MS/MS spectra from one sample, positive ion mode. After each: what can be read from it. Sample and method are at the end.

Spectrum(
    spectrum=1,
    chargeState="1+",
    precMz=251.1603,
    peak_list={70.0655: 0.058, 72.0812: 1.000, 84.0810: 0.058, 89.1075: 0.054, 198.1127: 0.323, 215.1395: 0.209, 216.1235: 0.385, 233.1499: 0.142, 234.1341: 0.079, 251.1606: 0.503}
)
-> C10H23N2O5+; most likely C10H22N2O5 as [M+H]+. No structure assigned. Likely class: Organooxygen compounds. Estimated probability 1.00. It comes off at 14 s.
Ranked candidates for C10H22N2O5 [M+H]+: NCCCCNCC(=O)C(O)C(O)C(O)CO (in silico): 5% | NCCCCNC1C(O)OC(CO)C(O)C1O (in silico): 4% | NCCCCNCC1(O)OC(CO)C(O)C1O (in silico): 4% | NCCCCNC(C=O)C(O)C(O)C(O)CO (in silico): 3% | not listed: 84%

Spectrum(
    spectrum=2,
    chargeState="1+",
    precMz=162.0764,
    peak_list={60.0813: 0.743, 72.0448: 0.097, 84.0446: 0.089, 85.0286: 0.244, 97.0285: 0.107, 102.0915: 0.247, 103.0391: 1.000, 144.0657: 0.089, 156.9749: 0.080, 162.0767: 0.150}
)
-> The ion is C6H12NO4+. Estimated probability 1.00. It comes off at 15 s.

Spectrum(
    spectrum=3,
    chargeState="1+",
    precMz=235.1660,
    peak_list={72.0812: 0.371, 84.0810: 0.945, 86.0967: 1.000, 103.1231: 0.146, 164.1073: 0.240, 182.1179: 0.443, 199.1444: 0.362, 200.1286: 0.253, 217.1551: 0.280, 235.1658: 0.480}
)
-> C10H23N2O4+; most likely C10H22N2O4 as [M+H]+. No structure assigned. Likely class: Organooxygen compounds. Estimated probability 0.96. It comes off at 15 s.
Ranked candidates for C10H22N2O4 [M+H]+: 1-(5-aminopentylamino)-3,4,5-trihydroxypentan-2-one, NCCCCCNCC(=O)C(O)C(O)CO: 39% | NCCCCCNCC1OC(O)C(O)C1O (in silico): 3% | not listed: 58%

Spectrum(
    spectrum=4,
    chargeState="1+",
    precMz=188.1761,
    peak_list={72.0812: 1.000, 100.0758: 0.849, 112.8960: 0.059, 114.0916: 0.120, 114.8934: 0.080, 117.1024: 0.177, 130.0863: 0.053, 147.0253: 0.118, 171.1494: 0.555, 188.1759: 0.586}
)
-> Level 2: N1-Acetylspermidine | C9H21N3O | [M+H]+ | CC(=O)NCCCNCCCCN. It comes off at 18 s.

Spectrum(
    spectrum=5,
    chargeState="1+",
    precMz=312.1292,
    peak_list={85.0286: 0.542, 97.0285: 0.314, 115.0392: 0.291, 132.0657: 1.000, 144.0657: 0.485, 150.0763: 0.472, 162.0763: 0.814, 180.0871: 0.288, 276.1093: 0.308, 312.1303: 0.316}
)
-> C11H22NO9+; most likely C11H21NO9 as [M+H]+. No structure assigned. Estimated probability 0.98. It comes off at 22 s.
Ranked candidates for C11H21NO9 [M+H]+: OCC1OC(O)C(NC2OCC(O)C(O)C2O)C(O)C1O (in silico): 6% | OCC1OC(NC2OCC(O)C(O)C2O)C(O)C(O)C1O (in silico): 4% | not listed: 90%

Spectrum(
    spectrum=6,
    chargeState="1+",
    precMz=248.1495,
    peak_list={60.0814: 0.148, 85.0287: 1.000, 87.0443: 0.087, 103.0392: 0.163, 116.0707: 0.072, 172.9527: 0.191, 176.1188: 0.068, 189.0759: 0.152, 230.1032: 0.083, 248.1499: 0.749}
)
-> Fragments are those of a acylcarnitine. Mass fits CAR 4:0;O, C11H21NO5, as [M+H]+. It comes off at 23 s.

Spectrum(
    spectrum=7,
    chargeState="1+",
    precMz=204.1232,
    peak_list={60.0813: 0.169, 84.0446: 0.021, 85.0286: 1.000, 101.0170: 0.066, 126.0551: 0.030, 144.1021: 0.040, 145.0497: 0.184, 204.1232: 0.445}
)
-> The ion is C9H18NO4+. Likely class: Carboxylic acids and derivatives. Estimated probability 1.00. It comes off at 23 s.

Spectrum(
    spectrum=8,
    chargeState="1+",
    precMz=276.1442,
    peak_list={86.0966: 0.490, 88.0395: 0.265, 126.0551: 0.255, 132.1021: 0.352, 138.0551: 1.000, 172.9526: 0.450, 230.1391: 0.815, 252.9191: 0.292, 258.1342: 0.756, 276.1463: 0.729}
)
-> The ion is C12H22NO6+. Estimated probability 1.00. It comes off at 24 s.
Ranked candidates for C12H23NO7 [M+H-H2O]+: CC(C)CC(NC(C=O)C(O)C(O)C(O)CO)C(=O)O: 24% | CC(C)CC(NCC(=O)C(O)C(O)C(O)CO)C(=O)O: 6% | not listed: 70%

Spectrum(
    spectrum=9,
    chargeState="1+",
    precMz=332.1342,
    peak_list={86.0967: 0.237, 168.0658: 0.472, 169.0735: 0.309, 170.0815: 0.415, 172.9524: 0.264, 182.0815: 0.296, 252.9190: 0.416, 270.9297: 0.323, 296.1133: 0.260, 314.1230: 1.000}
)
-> C14H22NO8+; most likely C14H21NO8 as [M+H]+. No structure assigned. Estimated probability 0.99. It comes off at 25 s.

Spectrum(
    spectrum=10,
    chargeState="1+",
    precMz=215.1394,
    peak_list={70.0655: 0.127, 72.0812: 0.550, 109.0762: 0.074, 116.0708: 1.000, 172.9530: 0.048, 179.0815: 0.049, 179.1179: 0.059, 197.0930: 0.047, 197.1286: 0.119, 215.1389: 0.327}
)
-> C10H19N2O3+; most likely C10H18N2O3 as [M+H]+. No structure assigned. Likely class: Carboxylic acids and derivatives. Estimated probability 0.96. It comes off at 27 s.

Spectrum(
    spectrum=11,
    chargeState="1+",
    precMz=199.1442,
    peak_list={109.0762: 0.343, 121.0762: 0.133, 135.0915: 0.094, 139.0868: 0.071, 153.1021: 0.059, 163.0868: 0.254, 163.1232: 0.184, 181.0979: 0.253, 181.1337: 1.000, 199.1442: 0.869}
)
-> The ion is C10H19N2O2+. Estimated probability 0.97. It comes off at 28 s.

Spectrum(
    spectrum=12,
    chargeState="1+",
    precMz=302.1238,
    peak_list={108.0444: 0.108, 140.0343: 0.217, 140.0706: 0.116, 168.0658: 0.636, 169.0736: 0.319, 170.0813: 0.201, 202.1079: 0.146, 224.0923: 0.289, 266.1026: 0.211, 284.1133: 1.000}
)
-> C13H20NO7+; most likely C13H19NO7 as [M+H]+. No structure assigned. Estimated probability 0.90. It comes off at 28 s.

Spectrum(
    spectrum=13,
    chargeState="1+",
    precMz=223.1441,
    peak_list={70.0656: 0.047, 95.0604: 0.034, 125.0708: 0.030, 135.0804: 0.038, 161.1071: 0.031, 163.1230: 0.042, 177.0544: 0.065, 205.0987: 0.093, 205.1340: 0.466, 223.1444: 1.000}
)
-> The ion is C12H19N2O2+. Estimated probability 0.98. It comes off at 28 s.

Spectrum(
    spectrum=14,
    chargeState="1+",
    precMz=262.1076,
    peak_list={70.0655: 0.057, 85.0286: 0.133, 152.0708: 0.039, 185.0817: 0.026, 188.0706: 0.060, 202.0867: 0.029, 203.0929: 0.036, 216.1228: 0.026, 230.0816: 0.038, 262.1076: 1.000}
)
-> The ion is C14H16NO4+. Estimated probability 0.92. It comes off at 29 s.

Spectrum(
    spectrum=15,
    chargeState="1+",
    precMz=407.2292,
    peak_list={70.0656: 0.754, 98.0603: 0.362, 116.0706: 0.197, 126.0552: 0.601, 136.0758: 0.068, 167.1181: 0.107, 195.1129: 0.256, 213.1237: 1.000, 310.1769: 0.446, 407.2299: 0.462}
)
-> C20H31N4O5+; most likely C20H30N4O5 as [M+H]+. No structure assigned. Estimated probability 0.97. It comes off at 31 s.
Ranked candidates for C20H30N4O5 [M+H]+: O=C(O)C1CCCN1C(=O)C1CCCN1C(=O)C1CCCN1C(=O)C1CCCN1 (in silico): 22% | O=C(OC(=O)C1CCCN1C(=O)C1CCCN1)C1CCCN1C(=O)C1CCCN1: 4% | not listed: 74%

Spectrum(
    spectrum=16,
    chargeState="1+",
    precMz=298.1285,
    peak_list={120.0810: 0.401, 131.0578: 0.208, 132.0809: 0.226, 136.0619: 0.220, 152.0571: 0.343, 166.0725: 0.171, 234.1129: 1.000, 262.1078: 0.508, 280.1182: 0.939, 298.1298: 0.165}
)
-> C14H20NO6+; most likely C14H19NO6 as [M+H]+. No structure assigned. Likely class: Carboxylic acids and derivatives. Estimated probability 0.95. It comes off at 31 s.
Ranked candidates for C14H19NO6 [M+H]+: O=C(O)C(Cc1ccccc1)NCC1(O)OCC(O)C1O: 24% | O=C(O)C(Cc1ccccc1)NCC(=O)C(O)C(O)CO: 19% | not listed: 57%

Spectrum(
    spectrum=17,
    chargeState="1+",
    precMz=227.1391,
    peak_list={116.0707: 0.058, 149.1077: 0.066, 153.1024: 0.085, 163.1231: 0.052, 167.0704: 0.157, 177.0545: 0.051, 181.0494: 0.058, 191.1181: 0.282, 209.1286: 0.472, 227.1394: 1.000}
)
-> C11H19N2O3+; most likely C11H18N2O3 as [M+H]+. No structure assigned. Estimated probability 0.82. It comes off at 32 s.

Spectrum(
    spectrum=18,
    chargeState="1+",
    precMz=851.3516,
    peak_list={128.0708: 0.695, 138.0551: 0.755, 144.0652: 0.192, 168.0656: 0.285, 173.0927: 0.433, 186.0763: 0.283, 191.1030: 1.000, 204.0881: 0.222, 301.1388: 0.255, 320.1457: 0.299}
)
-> C34H55N6O19+; most likely C34H54N6O19 as [M+H]+. No structure assigned. Likely class: Carboxylic acids and derivatives. Estimated probability 0.93. It comes off at 32 s.
Ranked candidates for C34H54N6O19 [M+H]+: (NAG)(anNAM)-Aem, CC(=O)NC1C(OC2C3COC(O3)C(NC(C)=O)C2OC(C)C(=O)NC(C)C(=O)NC(CCC(=O)NC(CCCC(N)C(=O)O)C(=O)O)C(=O)O)OC(CO)C(O)C1O: 6% | CC(=O)NC1C(OC2C3COC(O3)C(NC(C)=O)C2OC(C)C(=O)NC(C)C(=O)NC(CCC(=O)O)C(=O)NC(CCCC(N)C(=O)O)C(=O)O)OC(CO)C(O)C1O: 5% | not listed: 89%

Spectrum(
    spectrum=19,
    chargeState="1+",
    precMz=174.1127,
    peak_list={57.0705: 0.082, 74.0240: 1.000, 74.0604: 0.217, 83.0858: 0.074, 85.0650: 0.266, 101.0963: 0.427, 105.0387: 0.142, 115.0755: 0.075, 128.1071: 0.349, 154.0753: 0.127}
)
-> C8H16NO3+; most likely C8H15NO3 as [M+H]+. No structure assigned. Estimated probability 0.99. It comes off at 33 s.
Ranked candidates for C8H15NO3 [M+H]+: 2-amino-4-oxooctanoic acid, CCCCC(=O)CC(N)C(=O)O: 24% | CC(C)CC(=O)CC(N)C(=O)O (in silico): 6% | not listed: 70%

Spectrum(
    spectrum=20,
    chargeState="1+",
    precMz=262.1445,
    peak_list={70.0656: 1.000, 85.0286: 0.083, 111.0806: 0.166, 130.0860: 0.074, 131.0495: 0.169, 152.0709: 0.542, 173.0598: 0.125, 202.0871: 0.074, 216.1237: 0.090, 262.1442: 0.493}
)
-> The ion is C15H20NO3+. Estimated probability 0.97. It comes off at 35 s.

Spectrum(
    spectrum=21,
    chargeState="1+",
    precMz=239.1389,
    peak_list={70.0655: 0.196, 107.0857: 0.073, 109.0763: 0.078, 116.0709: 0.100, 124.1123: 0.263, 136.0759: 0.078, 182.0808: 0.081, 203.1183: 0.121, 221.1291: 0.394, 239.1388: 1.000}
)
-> Best ion formula, uncertain: C12H19N2O3+. Estimated probability 0.70. It comes off at 36 s.

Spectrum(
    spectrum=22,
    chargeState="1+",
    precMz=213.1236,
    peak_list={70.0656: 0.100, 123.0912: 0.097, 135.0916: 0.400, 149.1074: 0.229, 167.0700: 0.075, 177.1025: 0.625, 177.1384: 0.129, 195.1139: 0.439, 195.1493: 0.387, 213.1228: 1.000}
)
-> The ion is C10H17N2O3+. Estimated probability 1.00. It comes off at 37 s.

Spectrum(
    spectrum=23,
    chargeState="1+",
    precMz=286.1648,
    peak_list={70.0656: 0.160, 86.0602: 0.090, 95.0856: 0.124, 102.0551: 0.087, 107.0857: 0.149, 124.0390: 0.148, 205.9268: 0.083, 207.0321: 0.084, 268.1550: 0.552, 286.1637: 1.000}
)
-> Best ion formula, uncertain: C14H24NO5+. Estimated probability 0.76. It comes off at 39 s.

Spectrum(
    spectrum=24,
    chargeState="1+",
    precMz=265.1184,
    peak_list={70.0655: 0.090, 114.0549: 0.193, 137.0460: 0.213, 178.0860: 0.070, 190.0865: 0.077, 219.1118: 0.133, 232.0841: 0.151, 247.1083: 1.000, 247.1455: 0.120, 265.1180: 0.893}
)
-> C13H17N2O4+; most likely C13H16N2O4 as [M+H]+. No structure assigned. Estimated probability 0.81. It comes off at 40 s.

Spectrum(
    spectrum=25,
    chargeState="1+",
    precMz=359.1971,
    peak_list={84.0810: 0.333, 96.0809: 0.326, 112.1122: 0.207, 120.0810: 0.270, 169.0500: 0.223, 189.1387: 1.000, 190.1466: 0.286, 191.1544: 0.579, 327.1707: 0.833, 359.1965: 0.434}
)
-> C20H27N2O4+; most likely C20H26N2O4 as [M+H]+. No structure assigned. Estimated probability 0.70. It comes off at 40 s.

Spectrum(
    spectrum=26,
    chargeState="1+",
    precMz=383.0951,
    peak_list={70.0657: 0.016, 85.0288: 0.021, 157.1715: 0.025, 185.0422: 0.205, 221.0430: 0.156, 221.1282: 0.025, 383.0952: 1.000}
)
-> C15H20NaO10+; most likely C15H20O10 as [M+Na]+. No structure assigned. Estimated probability 0.98. It comes off at 44 s.
Ranked candidates for C15H20O10 [M+Na]+: Benzoic acid + 1O, 2MeO, O-Hex, COc1cc(C(=O)OC2OC(CO)C(O)C(O)C2O)cc(OC)c1O: 7% | Glucosyringic acid, COc1cc(C(=O)O)cc(OC)c1OC1OC(CO)C(O)C(O)C1O: 7% | not listed: 86%

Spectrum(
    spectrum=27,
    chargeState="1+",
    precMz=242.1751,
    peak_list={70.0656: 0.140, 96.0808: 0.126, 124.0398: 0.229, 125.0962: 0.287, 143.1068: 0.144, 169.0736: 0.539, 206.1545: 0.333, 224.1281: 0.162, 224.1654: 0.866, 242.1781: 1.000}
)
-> Not annotated. It comes off at 47 s.

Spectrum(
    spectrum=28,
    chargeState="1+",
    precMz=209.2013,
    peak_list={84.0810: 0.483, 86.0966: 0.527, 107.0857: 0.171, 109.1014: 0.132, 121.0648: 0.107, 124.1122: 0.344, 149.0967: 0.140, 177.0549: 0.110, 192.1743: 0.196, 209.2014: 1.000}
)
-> The ion is C13H25N2+. Estimated probability 0.97. It comes off at 49 s.

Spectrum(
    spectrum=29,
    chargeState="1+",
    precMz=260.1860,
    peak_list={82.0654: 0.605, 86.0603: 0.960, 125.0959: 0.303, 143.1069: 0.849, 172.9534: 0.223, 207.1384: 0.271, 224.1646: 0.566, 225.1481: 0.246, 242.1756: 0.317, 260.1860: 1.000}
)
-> The ion is C13H26NO4+. Estimated probability 0.93. It comes off at 60 s.

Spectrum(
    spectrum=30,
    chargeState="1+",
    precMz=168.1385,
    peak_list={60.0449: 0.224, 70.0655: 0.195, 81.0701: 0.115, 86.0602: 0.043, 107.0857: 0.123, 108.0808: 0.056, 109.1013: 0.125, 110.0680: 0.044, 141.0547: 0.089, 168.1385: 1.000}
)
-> The ion is C10H18NO+. Estimated probability 0.98. It comes off at 68 s.

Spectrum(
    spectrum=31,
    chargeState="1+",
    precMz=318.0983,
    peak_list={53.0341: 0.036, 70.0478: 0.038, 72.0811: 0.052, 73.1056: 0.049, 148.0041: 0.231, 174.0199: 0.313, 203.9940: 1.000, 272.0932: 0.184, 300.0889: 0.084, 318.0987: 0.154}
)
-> C11H21NNaO6S+; most likely C11H21NO6S as [M+Na]+. No structure assigned. Estimated probability 0.99. It comes off at 77 s.

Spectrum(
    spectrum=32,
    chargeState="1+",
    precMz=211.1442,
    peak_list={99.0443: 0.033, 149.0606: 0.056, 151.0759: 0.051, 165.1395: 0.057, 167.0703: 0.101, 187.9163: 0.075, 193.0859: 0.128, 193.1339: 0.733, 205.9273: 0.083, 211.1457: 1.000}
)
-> The ion is C11H19N2O2+. Estimated probability 1.00. It comes off at 81 s.

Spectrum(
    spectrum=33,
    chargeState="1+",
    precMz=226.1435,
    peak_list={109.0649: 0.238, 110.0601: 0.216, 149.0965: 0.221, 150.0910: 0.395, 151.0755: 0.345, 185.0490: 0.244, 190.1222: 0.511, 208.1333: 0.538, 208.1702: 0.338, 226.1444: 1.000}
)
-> Best ion formula, uncertain: C12H20NO3+. Estimated probability 0.70. It comes off at 82 s.

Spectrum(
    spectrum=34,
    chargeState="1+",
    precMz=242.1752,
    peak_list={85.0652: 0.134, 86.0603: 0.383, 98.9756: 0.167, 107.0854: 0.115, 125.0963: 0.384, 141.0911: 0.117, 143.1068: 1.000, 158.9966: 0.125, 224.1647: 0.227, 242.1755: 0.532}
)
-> Best ion formula, uncertain: C13H24NO3+. Estimated probability 0.53. It comes off at 90 s.

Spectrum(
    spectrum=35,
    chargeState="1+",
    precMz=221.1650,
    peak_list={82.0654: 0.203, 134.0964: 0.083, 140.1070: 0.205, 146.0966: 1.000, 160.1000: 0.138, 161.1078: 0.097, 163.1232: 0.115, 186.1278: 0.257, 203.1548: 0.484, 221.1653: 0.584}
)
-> The ion is C13H21N2O+. Estimated probability 0.96. It comes off at 93 s.

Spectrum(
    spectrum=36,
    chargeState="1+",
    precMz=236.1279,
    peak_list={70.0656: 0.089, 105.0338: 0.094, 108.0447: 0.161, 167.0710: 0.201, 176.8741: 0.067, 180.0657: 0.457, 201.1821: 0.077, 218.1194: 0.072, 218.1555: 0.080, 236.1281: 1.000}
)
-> The ion is C13H18NO3+. Estimated probability 0.99. It comes off at 97 s.

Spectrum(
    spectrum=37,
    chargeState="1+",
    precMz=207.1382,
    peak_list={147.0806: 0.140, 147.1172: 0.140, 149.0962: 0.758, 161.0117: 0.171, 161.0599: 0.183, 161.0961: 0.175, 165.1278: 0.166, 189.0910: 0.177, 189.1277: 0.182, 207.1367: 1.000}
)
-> No confident match or formula. It comes off at 101 s.

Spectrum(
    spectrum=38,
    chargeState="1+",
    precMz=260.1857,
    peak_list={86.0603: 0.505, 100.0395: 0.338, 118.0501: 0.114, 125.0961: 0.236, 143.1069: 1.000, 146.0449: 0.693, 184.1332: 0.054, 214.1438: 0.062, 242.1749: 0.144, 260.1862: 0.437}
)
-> The ion is C13H26NO4+. Estimated probability 0.94. It comes off at 102 s.

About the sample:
Organism or sample type: Homo sapiens
Mass spectrometer: Q Exactive
Sample: clinical group: Staphylococcus aureus device infection; extract: methanol-water (4:1); method: C18 reverse phase, positive ESI, Q Exactive; treatment: bacteriophage therapy with antibiotics; time: day 22; material: saliva swab
Data set: Bacteriophage
Keywords: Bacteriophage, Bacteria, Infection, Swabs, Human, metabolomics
